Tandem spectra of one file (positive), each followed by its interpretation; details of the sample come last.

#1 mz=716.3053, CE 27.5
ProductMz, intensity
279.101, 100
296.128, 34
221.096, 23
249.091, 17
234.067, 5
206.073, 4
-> Unknown.

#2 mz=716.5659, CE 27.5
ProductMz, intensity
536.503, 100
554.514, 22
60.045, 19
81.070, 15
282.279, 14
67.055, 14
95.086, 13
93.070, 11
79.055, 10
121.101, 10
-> The ion is C40H78NO9+. Estimated probability 0.99.
Fragment ions: m/z 60.045 C2H6NO+; m/z 67.055 C5H7+; m/z 79.055 C6H7+; m/z 81.070 C6H9+; m/z 93.070 C7H9+; m/z 95.086 C7H11+; m/z 121.101 C9H13+; m/z 282.279 C18H36NO+; m/z 536.503 C34H66NO3+; m/z 554.514 C34H68NO4+

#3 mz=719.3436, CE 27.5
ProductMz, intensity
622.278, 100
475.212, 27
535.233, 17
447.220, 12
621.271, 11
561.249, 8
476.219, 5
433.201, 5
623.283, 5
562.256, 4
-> Not annotated.

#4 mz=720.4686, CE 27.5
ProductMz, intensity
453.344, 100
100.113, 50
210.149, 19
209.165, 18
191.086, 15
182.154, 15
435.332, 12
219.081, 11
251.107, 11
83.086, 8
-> Unassigned.

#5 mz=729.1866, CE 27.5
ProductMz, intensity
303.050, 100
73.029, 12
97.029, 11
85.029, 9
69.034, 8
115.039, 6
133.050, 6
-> The ion is C31H37O20+. Class: Flavonoids. Estimated probability 0.99.
Fragment ions: m/z 69.034 C4H5O+; m/z 73.029 C3H5O2+; m/z 85.029 C4H5O2+; m/z 97.029 C5H5O2+; m/z 115.039 C5H7O3+; m/z 133.050 C5H9O4+; m/z 303.050 C15H11O7+

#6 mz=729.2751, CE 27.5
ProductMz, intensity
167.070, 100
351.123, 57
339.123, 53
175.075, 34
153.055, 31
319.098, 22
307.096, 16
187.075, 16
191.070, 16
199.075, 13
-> The ion is C37H45O15+. Estimated probability 0.93.
Fragment ions: m/z 153.055 C8H9O3+; m/z 167.070 C9H11O3+; m/z 175.075 C11H11O2+; m/z 187.075 C12H11O2+; m/z 191.070 C11H11O3+; m/z 199.075 C13H11O2+; m/z 307.096 C19H15O4+; m/z 339.123 C20H19O5+; m/z 351.123 C21H19O5+

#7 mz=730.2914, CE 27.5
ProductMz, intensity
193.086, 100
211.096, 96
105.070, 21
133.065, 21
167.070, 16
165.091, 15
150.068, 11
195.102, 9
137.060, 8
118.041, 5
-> C33H48NO17+; most likely C33H44O17 as [M+NH4]+. No structure assigned. Estimated probability 0.97.
Fragment ions: m/z 105.070 C8H9+; m/z 133.065 C9H9O+; m/z 137.060 C8H9O2+; m/z 150.068 C9H10O2+•; m/z 165.091 C10H13O2+; m/z 167.070 C9H11O3+; m/z 193.086 C11H13O3+; m/z 195.102 C11H15O3+; m/z 211.096 C11H15O4+

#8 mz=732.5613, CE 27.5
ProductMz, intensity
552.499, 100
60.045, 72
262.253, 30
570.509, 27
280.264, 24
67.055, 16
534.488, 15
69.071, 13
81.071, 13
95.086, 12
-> C40H78NO10+; most likely C40H77NO10 as [M+H]+. No structure assigned. Estimated probability 0.97.
Fragment ions: m/z 60.045 C2H6NO+; m/z 67.055 C5H7+; m/z 69.071 C5H9+; m/z 81.071 C6H9+; m/z 95.086 C7H11+; m/z 262.253 C18H32N+; m/z 280.264 C18H34NO+; m/z 534.488 C34H64NO3+; m/z 552.499 C34H66NO4+; m/z 570.509 C34H68NO5+

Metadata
Organism listed for the study: Liriodendron chinense
Acquired on: Q Exactive
Title: Reference metabolome of Liriodendron chinense, several tissues, redundant spectra removed
